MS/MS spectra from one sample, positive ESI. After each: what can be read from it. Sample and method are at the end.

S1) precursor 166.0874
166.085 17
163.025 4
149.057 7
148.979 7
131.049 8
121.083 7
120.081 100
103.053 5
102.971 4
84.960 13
Ion C9H12NO2+, likely [M+H]+ of C9H11NO2; structure open. RT 0.9 min.
Ranked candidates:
- Phenylalanine, NC(Cc1ccccc1)C(=O)O as [M+H]+: 22%
- Cinnamic acid, O=C(O)C=Cc1ccccc1 as [M+NH4]+: 14%
- something else: 64%
Peak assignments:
- 120.081: C8H10N+ loss of CH2O2
- 131.049: C9H7O+ loss of H2O + NH3
- 166.085: C9H12NO2+ (precursor)

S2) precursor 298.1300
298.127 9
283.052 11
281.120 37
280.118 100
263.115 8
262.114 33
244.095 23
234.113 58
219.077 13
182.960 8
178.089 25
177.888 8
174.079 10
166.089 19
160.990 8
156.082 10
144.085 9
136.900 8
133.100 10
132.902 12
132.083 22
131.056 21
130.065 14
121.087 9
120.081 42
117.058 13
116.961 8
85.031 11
Composition C14H20NO6+; not identified further. RT 1.5 min.
Peak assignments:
- 117.058: C8H7N+•
- 120.081: C8H10N+ loss of C6H10O6
- 130.065: C9H8N+ loss of C5H12O6
- 156.082: C11H10N+ loss of C3H10O6
- 234.113: C13H16NO3+ loss of CH2O2 + H2O
- 244.095: C11H16O6+•
- 280.118: C14H18NO5+ loss of H2O
- 298.127: C14H20NO6+ (precursor)

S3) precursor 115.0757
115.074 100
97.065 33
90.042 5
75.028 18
Ion C6H11O2+, likely [M+H]+ of C6H10O2; structure open. RT 2.5 min.
Ranked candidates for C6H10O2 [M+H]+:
- Gamma-Caprolactone, CCC1CCC(=O)O1: 30%
- something else: 70%
Peak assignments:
- 97.065: C6H9O+ loss of H2O

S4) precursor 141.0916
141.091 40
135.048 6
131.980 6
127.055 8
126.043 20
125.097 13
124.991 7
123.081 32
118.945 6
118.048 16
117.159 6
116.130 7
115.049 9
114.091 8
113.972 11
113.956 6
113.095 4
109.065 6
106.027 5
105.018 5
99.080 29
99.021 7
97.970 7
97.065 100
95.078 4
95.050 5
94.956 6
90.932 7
Composition C8H13O2+; not identified further. RT 2.6 min.
Peak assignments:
- 95.050: C6H7O+ loss of C2H6O
- 97.065: C6H9O+ loss of C2H4O
- 109.065: C7H9O+ loss of CH4O
- 123.081: C8H11O+ loss of H2O
- 141.091: C8H13O2+ (precursor)

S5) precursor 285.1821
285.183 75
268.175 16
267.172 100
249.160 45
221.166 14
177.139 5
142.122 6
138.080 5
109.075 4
Ion C14H25N2O4+, likely [M+H]+ of C14H24N2O4; structure open. RT 2.6 min.
Peak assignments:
- 177.139: C11H17N2+ loss of C3H8O4
- 221.166: C13H21N2O+ loss of CH2O2 + H2O
- 249.160: C14H21N2O2+ loss of 2 H2O
- 267.172: C14H23N2O3+ loss of H2O
- 285.183: C14H25N2O4+ (precursor)

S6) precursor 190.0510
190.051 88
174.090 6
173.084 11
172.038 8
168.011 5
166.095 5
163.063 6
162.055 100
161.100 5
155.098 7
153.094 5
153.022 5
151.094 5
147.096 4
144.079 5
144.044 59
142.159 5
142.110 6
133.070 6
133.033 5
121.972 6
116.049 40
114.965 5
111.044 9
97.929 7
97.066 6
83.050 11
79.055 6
Ion C10H8NO3+, likely [M+H]+ of C10H7NO3; structure open. RT 2.7 min.
Ranked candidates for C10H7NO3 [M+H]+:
- Kynurenic acid, O=C(O)c1cc(=O)c2ccccc2[nH]1: 26%
- 8-hydroxy-2-quinolinecarboxylic acid, O=C(O)c1ccc2cccc(O)c2n1: 14%
- something else: 60%
Peak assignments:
- 144.044: C9H6NO+ loss of CH2O2
- 162.055: C9H8NO2+ loss of CO
- 190.051: C10H8NO3+ (precursor)

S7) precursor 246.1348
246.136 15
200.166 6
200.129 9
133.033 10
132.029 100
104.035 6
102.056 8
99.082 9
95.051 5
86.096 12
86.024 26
Ion C11H20NO5+, likely [M+H]+ of C11H19NO5; structure open. RT 2.7 min.
Ranked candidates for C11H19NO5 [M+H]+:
- CCCCCC(=O)CC(NCC(=O)O)C(=O)O (in silico): 20%
- something else: 80%
Peak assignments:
- 86.024: C3H4NO2+ loss of C8H16O3
- 86.096: C5H12N+ loss of C6H8O5
- 102.056: C4H8NO2+ loss of C7H12O3
- 104.035: C3H6NO3+ loss of C8H14O2
- 132.029: C4H6NO4+ loss of C7H14O
- 200.129: C10H18NO3+ loss of CH2O2
- 246.136: C11H20NO5+ (precursor)

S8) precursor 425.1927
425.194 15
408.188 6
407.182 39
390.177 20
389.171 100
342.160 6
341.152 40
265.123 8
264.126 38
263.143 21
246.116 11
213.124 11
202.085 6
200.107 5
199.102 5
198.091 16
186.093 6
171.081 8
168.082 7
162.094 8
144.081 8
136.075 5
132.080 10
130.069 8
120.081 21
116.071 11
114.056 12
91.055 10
Ion C20H29N2O8+, likely [M+H]+ of C20H28N2O8; structure open. Class: Carboxylic acids and derivatives. RT 2.7 min.
Ranked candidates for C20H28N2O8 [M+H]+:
- O=C(CNC(Cc1ccccc1)C(=O)N1CCCC1C(=O)O)C(O)C(O)C(O)CO (in silico): 11%
- O=C(O)C1CCCN1C(=O)C(Cc1ccccc1)NCC1(O)OC(CO)C(O)C1O (in silico): 4%
- something else: 85%
Peak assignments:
- 91.055: C7H7+
- 114.056: C5H8NO2+
- 116.071: C5H10NO2+
- 120.081: C8H10N+
- 144.081: C10H10N+
- 168.082: C12H10N+
- 171.081: C12H11O+
- 186.093: C12H12NO+
- 213.124: C10H17N2O3+
- 246.116: C17H14N2+•
- 263.143: C19H19O+ loss of CH10N2O7
- 264.126: C17H16N2O+•
- 265.123: C18H17O2+ loss of C2H12N2O6
- 341.152: C19H21N2O4+ loss of CH8O4
- 389.171: C20H25N2O6+ loss of 2 H2O
- 407.182: C20H27N2O7+ loss of H2O
- 425.194: C20H29N2O8+ (precursor)

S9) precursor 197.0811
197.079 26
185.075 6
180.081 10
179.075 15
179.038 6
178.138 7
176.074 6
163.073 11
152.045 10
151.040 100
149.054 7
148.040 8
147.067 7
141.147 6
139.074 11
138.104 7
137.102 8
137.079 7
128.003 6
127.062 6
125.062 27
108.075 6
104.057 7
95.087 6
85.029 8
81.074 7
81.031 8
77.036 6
Composition C10H13O4+; not identified further. RT 2.7 min.
Peak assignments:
- 85.029: C4H5O2+ loss of C6H8O2
- 147.067: C6H11O4+ loss of C4H2
- 151.040: C8H7O3+ loss of C2H6O

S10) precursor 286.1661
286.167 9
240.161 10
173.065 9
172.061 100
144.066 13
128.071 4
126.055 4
Ion C14H24NO5+, likely [M+H]+ of C14H23NO5; structure open. RT 2.8 min.
Peak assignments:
- 126.055: C6H8NO2+ loss of C8H16O3
- 128.071: C6H10NO2+ loss of C8H14O3
- 144.066: C6H10NO3+ loss of C8H14O2
- 172.061: C7H10NO4+ loss of C7H14O
- 240.161: C13H22NO3+ loss of CH2O2
- 286.167: C14H24NO5+ (precursor)

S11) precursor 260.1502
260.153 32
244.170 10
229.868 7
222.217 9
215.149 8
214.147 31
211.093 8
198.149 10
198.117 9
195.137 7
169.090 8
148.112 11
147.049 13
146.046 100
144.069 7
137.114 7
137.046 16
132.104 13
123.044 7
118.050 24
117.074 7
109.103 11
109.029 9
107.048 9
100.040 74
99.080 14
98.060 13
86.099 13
Composition C12H22NO5+; not identified further. RT 2.8 min.
Peak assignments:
- 98.060: C5H8NO+ loss of C7H14O4
- 100.040: C4H6NO2+ loss of C8H16O3
- 109.029: C6H5O2+ loss of C6H17NO3
- 118.050: C4H8NO3+ loss of C8H14O2
- 123.044: C7H7O2+ loss of C5H15NO3
- 146.046: C5H8NO4+ loss of C7H14O
- 198.149: C11H20NO2+ loss of CH2O3
- 260.153: C12H22NO5+ (precursor)

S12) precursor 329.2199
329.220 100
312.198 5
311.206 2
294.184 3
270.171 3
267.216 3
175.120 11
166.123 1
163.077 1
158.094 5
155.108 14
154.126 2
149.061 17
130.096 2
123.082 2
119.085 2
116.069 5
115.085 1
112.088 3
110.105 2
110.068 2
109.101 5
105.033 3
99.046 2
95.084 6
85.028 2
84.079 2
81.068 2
Ion C15H29N4O4+, likely [M+H]+ of C15H28N4O4; structure open. RT 2.9 min.
Peak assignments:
- 105.033: C7H5O+
- 109.101: C8H13+
- 112.088: C5H10N3+
- 149.061: C9H9O2+ loss of C6H20N4O2
- 155.108: C9H15O2+ loss of C6H14N4O2
- 158.094: C6H12N3O2+ loss of C9H17NO2
- 163.077: C10H11O2+ loss of C5H18N4O2
- 166.123: C10H16NO+ loss of C5H13N3O3
- 175.120: C6H15N4O2+ loss of C9H14O2
- 270.171: C14H24NO4+ loss of CH5N3
- 329.220: C15H29N4O4+ (precursor)

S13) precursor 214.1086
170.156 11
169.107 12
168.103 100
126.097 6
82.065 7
Composition C10H16NO4+; not identified further. RT 2.9 min.
Ranked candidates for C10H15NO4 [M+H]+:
- kainic acid, C=C(C)C1CNC(C(=O)O)C1CC(=O)O: 22%
- something else: 78%
Peak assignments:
- 82.065: C5H8N+ loss of C5H8O4
- 168.103: C9H14NO2+ loss of CH2O2

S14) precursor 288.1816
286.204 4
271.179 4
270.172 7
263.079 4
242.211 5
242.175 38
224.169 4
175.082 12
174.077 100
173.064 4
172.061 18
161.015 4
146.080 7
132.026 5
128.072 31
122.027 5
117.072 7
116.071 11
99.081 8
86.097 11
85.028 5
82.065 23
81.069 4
Ion C14H26NO5+, likely [M+H]+ of C14H25NO5; structure open. RT 3.0 min.
Peak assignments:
- 82.065: C5H8N+
- 86.097: C5H12N+
- 99.081: C6H11O+ loss of C8H15NO4
- 116.071: C5H10NO2+ loss of C9H16O3
- 128.072: C6H10NO2+ loss of C8H16O3
- 172.061: C7H10NO4+ loss of C7H16O
- 174.077: C7H12NO4+ loss of C7H14O
- 242.175: C13H24NO3+ loss of CH2O2
- 270.172: C14H24NO4+ loss of H2O

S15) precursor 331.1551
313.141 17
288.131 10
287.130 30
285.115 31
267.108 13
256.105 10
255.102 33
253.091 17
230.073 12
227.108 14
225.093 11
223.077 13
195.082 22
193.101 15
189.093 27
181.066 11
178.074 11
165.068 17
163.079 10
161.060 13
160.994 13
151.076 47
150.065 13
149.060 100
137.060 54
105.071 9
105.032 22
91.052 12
Composition C19H23O5+; not identified further. RT 3.1 min.
Peak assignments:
- 105.071: C8H9+
- 137.060: C8H9O2+ loss of C11H14O3
- 149.060: C9H9O2+ loss of C10H14O3
- 151.076: C9H11O2+ loss of C10H12O3
- 161.060: C10H9O2+ loss of C9H14O3
- 181.066: C13H9O+ loss of C6H14O4
- 189.093: C12H13O2+ loss of C7H10O3
- 193.101: C15H13+ loss of C4H10O5
- 195.082: C14H11O+ loss of C5H12O4
- 225.093: C15H13O2+ loss of C4H10O3
- 227.108: C15H15O2+ loss of C4H8O3
- 230.073: C17H10O+•
- 255.102: C16H15O3+ loss of C3H8O2
- 285.115: C17H17O4+ loss of C2H6O
- 287.130: C17H19O4+ loss of C2H4O

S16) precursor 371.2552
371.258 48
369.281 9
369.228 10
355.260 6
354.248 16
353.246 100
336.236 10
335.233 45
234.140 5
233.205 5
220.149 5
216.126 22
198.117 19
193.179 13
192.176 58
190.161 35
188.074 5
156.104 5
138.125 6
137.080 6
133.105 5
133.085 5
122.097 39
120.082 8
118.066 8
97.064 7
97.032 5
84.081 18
Ion C19H35N2O5+, likely [M+H]+ of C19H34N2O5; structure open. RT 3.1 min.
Peak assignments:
- 84.081: C5H10N+
- 118.066: C8H8N+
- 120.082: C8H10N+
- 122.097: C8H12N+
- 137.080: C5H13O4+
- 190.161: C13H20N+ loss of C6H15NO5
- 192.176: C13H22N+ loss of C6H13NO5
- 198.117: C13H14N2+•
- 335.233: C19H31N2O3+ loss of 2 H2O
- 353.246: C19H33N2O4+ loss of H2O
- 371.258: C19H35N2O5+ (precursor)

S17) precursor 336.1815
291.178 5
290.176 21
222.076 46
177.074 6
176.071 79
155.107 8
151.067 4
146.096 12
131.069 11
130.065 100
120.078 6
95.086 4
Ion C18H26NO5+, likely [M+H]+ of C18H25NO5; structure open. RT 3.2 min.
Ranked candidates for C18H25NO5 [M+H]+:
- CCCCCC(=O)CC(NC(Cc1ccccc1)C(=O)O)C(=O)O (in silico): 17%
- something else: 83%
Peak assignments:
- 95.086: C7H11+
- 130.065: C9H8N+
- 155.107: C9H15O2+ loss of C9H11NO3
- 176.071: C10H10NO2+ loss of C8H16O3
- 222.076: C11H12NO4+ loss of C7H14O
- 290.176: C17H24NO3+ loss of CH2O2

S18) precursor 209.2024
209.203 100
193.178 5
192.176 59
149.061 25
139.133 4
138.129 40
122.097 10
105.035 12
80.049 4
Composition C13H25N2+; not identified further. RT 3.3 min.
Peak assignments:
- 122.097: C8H12N+ loss of C5H13N
- 138.129: C9H16N+ loss of C4H9N
- 192.176: C13H22N+ loss of NH3
- 209.203: C13H25N2+ (precursor)

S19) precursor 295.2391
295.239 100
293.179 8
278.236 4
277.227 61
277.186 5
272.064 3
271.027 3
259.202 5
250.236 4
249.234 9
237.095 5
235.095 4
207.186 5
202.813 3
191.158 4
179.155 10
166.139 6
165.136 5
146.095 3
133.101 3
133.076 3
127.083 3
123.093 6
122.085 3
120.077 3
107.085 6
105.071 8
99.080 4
Composition C17H31N2O2+; not identified further. RT 3.3 min.
Peak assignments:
- 99.080: C6H11O+ loss of C11H20N2O
- 105.071: C8H9+ loss of C9H22N2O2
- 123.093: C7H11N2+ loss of C10H20O2
- 133.101: C10H13+ loss of C7H18N2O2
- 179.155: C11H19N2+ loss of C6H12O2
- 207.186: C13H23N2+ loss of C4H8O2
- 249.234: C16H29N2+ loss of CH2O2
- 277.227: C17H29N2O+ loss of H2O
- 295.239: C17H31N2O2+ (precursor)

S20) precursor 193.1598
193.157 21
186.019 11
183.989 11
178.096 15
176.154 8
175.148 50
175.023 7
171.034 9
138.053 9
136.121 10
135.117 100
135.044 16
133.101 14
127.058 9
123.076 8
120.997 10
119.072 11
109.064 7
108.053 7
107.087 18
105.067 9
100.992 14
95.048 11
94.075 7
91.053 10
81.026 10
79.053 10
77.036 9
Composition C13H21O+; not identified further. RT 3.4 min.
Ranked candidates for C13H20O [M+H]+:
- Ionone, CC(=O)C=CC1C(C)=CCCC1(C)C: 25%
- pseudoionone, CC(=O)C=CC=C(C)CCC=C(C)C: 12%
- gamma-ionone, C=C1CCCC(C)(C)C1C=CC(C)=O: 10%
- CC(=O)CCC1=C(C)C=CCC1(C)C: 9%
- something else: 44%
Peak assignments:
- 107.087: C8H11+ loss of C5H10O
- 135.117: C10H15+ loss of C3H6O
- 175.148: C13H19+ loss of H2O

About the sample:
Organism: Homo sapiens
MS platform: maXis
Material: stool
Clinical group: rotavirus vaccine responder
Extract: 90% ethanol
Treatment: antibiotic use: <1 month
Cesarean delivery: Yes
Project: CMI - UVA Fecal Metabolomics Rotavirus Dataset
